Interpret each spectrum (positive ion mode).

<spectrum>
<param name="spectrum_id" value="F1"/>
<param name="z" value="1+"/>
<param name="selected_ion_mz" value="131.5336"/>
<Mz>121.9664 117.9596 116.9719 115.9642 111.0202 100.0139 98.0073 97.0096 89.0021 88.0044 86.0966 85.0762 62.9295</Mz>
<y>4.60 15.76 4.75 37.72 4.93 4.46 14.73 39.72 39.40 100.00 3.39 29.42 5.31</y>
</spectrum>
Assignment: Not annotated. It comes off at 468 s.

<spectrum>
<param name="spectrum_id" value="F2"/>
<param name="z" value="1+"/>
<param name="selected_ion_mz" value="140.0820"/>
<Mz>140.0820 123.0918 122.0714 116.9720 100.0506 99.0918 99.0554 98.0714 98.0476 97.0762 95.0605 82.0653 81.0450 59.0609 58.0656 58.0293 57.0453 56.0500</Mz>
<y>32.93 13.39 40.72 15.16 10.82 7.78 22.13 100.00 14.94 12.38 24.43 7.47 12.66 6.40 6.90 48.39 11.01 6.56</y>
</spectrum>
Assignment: Fragment formulas: 122.0714 C6H8N3+, 99.0554 C4H7N2O+, 98.0714 C4H8N3+, 95.0605 C5H7N2+, 81.0450 C4H5N2+, 58.0293 C2H4NO+. Ion formula C6H10N3O+; adduct and structure open. It comes off at 468 s.

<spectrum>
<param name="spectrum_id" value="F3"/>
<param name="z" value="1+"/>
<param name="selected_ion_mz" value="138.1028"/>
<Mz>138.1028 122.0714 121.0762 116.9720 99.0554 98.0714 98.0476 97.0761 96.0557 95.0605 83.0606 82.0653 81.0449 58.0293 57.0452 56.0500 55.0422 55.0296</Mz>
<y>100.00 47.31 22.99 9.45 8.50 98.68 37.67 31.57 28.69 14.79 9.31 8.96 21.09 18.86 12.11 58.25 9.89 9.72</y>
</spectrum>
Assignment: Assigned ions: 122.0714 C6H8N3+, 98.0714 C4H8N3+, 97.0761 C5H9N2+, 56.0500 C3H6N+. Ion formula C7H12N3+; adduct and structure open. It comes off at 468 s.

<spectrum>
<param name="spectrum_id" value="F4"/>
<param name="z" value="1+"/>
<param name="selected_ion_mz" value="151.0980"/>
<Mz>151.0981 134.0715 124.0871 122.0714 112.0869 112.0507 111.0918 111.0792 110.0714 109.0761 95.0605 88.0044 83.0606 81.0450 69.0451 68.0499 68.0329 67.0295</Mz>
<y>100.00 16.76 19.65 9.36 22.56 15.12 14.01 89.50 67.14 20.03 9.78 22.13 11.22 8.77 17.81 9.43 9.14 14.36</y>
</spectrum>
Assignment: Main product ions: 124.0871 C6H10N3+, 112.0869 C5H10N3+, 110.0714 C5H8N3+, 109.0761 C6H9N2+. Ion formula C7H11N4+; adduct and structure open. It comes off at 469 s.

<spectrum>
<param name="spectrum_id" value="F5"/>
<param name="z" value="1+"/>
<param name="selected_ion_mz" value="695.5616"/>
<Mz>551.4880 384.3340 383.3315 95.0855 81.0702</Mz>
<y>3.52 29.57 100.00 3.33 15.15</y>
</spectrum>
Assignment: Not annotated. It comes off at 470 s.

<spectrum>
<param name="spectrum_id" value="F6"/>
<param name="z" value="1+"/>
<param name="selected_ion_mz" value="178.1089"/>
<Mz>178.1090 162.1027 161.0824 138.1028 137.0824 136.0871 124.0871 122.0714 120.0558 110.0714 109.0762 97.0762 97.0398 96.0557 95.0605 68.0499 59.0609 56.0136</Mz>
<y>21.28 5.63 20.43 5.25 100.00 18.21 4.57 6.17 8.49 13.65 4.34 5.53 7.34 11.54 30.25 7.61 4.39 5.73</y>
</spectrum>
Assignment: Ion formula C8H12N5+; adduct and structure open. It comes off at 471 s.

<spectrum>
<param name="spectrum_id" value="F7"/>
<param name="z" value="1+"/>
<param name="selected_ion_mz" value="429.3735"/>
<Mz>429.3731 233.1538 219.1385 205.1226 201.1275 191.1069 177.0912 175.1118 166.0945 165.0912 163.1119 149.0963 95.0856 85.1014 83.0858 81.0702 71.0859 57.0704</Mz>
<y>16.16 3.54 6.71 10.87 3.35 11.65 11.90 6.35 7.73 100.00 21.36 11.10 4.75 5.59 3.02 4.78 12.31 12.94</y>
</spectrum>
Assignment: Ion formula C29H49O2+; adduct and structure open. Class: Prenol lipids. It comes off at 473 s.

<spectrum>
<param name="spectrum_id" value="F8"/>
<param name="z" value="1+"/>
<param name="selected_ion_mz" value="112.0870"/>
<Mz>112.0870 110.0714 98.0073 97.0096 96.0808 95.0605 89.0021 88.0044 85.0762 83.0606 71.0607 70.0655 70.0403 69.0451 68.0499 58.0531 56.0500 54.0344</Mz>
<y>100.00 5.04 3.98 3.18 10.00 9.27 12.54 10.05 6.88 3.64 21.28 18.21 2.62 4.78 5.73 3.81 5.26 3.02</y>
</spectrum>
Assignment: Fragment formulas: 95.0605 C5H7N2+, 85.0762 C4H9N2+, 71.0607 C3H7N2+, 70.0655 C4H8N+. Ion formula C5H10N3+; adduct and structure open. It comes off at 473 s.

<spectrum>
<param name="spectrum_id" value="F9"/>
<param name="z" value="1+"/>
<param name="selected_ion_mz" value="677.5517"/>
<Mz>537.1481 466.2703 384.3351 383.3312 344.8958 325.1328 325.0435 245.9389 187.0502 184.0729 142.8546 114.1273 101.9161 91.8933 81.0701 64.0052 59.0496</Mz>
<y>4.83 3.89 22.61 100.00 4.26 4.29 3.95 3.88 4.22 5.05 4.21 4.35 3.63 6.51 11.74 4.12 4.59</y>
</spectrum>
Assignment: Unassigned. It comes off at 473 s.

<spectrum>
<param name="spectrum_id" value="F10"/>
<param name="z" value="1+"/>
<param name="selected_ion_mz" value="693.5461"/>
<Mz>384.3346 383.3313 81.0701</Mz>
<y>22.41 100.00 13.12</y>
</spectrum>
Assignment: Unknown. It comes off at 474 s.

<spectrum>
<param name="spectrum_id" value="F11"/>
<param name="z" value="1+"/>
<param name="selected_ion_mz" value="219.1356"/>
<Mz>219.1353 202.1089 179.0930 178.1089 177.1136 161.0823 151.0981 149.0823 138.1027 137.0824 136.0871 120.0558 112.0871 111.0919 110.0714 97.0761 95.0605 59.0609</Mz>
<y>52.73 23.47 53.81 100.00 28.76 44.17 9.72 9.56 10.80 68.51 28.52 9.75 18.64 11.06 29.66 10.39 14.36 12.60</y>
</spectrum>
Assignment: Peaks explained: 202.1089 C10H12N5+, 178.1089 C8H12N5+, 161.0823 C8H9N4+, 137.0824 C6H9N4+, 136.0871 C7H10N3+, 110.0714 C5H8N3+. Ion formula C10H15N6+; adduct and structure open. It comes off at 475 s.

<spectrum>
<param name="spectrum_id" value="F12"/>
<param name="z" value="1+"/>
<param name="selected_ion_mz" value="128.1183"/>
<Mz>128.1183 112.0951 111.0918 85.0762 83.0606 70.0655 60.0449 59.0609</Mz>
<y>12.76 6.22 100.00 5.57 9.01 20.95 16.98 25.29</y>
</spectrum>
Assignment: Peaks explained: 111.0918 C6H11N2+, 83.0606 C4H7N2+, 70.0655 C4H8N+, 59.0609 C2H7N2+. Ion formula C6H14N3+; adduct and structure open. It comes off at 476 s.
Structure candidates for C6H13N3 [M+H]+, most likely first: 2-(2-methyl-4,5-dihydroimidazol-1-yl)ethanamine, CC1=NCCN1CCN 0.10; none of these 0.90

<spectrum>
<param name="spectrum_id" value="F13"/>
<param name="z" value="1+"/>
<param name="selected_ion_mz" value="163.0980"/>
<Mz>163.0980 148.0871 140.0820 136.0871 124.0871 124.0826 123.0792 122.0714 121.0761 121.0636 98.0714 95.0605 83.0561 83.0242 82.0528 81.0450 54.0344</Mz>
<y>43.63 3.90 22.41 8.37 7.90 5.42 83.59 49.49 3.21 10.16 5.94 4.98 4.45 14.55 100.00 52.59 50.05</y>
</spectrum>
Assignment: Peaks explained: 136.0871 C7H10N3+, 122.0714 C6H8N3+, 81.0450 C4H5N2+, 54.0344 C3H4N+. Ion formula C8H11N4+; adduct and structure open. It comes off at 478 s.

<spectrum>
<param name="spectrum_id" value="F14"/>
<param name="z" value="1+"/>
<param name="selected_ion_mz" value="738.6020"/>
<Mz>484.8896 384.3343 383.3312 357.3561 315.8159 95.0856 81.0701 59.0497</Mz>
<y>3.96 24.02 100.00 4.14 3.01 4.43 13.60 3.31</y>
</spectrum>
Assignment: Unknown. It comes off at 478 s.

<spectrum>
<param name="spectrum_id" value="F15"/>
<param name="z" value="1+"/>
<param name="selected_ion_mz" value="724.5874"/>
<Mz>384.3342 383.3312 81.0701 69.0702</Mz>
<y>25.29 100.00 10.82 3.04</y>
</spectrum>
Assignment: No confident match or formula. It comes off at 478 s.

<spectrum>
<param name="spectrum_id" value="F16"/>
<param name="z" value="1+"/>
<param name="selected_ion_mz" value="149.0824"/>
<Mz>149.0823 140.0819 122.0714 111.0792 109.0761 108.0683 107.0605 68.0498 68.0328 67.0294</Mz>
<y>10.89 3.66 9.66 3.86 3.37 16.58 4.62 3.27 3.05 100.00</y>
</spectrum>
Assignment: Assigned ions: 122.0714 C6H8N3+, 107.0605 C6H7N2+, 67.0294 C3H3N2+. Ion formula C7H9N4+; adduct and structure open. It comes off at 481 s.

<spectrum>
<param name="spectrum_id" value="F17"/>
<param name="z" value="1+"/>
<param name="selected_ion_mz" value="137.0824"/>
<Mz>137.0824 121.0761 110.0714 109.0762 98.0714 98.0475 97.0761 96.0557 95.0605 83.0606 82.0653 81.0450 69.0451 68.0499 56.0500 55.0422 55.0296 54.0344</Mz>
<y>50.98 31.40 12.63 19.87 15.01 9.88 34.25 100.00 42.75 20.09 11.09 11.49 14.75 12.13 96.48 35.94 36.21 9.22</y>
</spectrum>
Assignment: Peaks explained: 96.0557 C4H6N3+, 95.0605 C5H7N2+, 56.0500 C3H6N+. Ion formula C6H9N4+; adduct and structure open. It comes off at 481 s.

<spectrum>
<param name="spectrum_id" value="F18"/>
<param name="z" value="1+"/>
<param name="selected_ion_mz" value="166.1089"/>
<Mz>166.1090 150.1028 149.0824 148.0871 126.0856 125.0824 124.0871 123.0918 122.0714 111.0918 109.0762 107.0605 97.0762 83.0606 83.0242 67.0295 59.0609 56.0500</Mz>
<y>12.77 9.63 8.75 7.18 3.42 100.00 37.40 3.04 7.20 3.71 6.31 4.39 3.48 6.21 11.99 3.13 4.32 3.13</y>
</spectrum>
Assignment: Main product ions: 149.0824 C7H9N4+, 125.0824 C5H9N4+, 124.0871 C6H10N3+. Ion formula C7H12N5+; adduct and structure open. It comes off at 483 s.

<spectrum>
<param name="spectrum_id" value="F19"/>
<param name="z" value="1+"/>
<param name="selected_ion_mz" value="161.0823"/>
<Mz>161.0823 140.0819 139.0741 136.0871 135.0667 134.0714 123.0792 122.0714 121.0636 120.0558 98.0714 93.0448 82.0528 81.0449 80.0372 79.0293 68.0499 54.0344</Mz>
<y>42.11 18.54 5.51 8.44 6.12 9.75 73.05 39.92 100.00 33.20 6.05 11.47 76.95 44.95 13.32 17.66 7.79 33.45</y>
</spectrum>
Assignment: Peaks explained: 122.0714 C6H8N3+, 120.0558 C6H6N3+, 93.0448 C5H5N2+, 81.0449 C4H5N2+, 79.0293 C4H3N2+, 54.0344 C3H4N+. Ion formula C8H9N4+; adduct and structure open. It comes off at 483 s.

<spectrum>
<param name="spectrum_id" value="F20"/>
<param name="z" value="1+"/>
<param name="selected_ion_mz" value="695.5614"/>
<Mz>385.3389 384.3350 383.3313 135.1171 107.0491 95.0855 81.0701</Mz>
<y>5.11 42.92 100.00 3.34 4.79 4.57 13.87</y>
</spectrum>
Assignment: Unknown. It comes off at 484 s.

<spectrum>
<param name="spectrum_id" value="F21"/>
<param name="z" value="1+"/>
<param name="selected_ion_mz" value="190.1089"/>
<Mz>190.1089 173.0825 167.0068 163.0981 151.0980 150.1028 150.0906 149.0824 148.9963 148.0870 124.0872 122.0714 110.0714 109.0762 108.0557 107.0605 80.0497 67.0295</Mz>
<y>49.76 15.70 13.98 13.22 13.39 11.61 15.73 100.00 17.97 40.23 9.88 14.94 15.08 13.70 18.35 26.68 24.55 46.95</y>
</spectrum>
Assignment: Assigned ions: 149.0824 C7H9N4+, 148.0870 C8H10N3+, 108.0557 C5H6N3+, 107.0605 C6H7N2+, 80.0497 C5H6N+, 67.0295 C3H3N2+. Ion formula C9H12N5+; adduct and structure open. It comes off at 484 s.

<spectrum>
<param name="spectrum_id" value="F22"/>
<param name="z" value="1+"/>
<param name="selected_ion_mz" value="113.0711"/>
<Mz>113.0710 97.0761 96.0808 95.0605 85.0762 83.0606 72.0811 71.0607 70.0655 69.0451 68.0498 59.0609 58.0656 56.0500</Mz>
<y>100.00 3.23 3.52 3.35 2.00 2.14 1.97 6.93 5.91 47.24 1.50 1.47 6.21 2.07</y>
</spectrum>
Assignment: Assigned ions: 71.0607 C3H7N2+, 69.0451 C3H5N2+. Ion formula C5H9N2O+; adduct and structure open. It comes off at 487 s.

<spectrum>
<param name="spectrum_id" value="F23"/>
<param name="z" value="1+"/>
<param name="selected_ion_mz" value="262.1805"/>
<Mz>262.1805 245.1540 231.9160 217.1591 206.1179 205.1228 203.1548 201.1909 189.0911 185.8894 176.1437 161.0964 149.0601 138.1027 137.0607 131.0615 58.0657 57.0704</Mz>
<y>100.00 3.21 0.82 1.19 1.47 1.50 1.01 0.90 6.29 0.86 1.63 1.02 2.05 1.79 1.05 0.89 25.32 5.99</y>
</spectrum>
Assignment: Fragments: 189.0911 C12H13O2+, 58.0657 C3H8N+, 57.0704 C4H9+. Ion formula C16H24NO2+; adduct and structure open. It comes off at 487 s.

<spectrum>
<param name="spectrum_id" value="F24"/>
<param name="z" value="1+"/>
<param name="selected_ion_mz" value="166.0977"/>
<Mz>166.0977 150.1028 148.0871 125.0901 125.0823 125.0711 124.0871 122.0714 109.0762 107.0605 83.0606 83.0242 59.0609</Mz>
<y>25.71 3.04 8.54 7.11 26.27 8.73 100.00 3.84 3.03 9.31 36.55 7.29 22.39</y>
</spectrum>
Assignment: Fragments: 148.0871 C8H10N3+, 125.0711 C6H9N2O+, 124.0871 C6H10N3+, 107.0605 C6H7N2+, 83.0606 C4H7N2+, 59.0609 C2H7N2+. Likely formula C8H11N3O ([M+H]+, ion C8H12N3O+). It comes off at 488 s.
Structure candidates for C8H11N3O [M+H]+, most likely first: N-(2,5-dimethylpyrimidin-4-yl)acetamide, CC(=O)Nc1nc(C)ncc1C (in silico) 0.09; CC(=O)Nc1cnc(C)nc1C (in silico) 0.04; CC(=O)Nc1nc(C)cnc1C (in silico) 0.04; none of these 0.83

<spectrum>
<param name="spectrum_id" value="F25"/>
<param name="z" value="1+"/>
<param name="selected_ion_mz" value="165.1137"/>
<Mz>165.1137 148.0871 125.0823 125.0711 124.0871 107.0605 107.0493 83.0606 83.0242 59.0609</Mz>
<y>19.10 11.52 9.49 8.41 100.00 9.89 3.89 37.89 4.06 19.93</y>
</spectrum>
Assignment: Main product ions: 148.0871 C8H10N3+, 125.0823 C5H9N4+, 124.0871 C6H10N3+, 107.0605 C6H7N2+, 83.0606 C4H7N2+, 59.0609 C2H7N2+. Ion formula C8H13N4+; adduct and structure open. It comes off at 488 s.

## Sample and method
Organism or sample type: Mus musculus
MS platform: Q Exactive
Study design: Pregnant mouse dams were given ampicillin or PBS either before delivery (antepartum) or after birth (postpartum). Fecal and serum samples from dams and infants were profiled by untargeted LC-MS/MS over time to see how maternal antibiotics change the metabolome.
This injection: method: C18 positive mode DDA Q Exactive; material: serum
Title: Maternal Infant Mouse Antibiotics
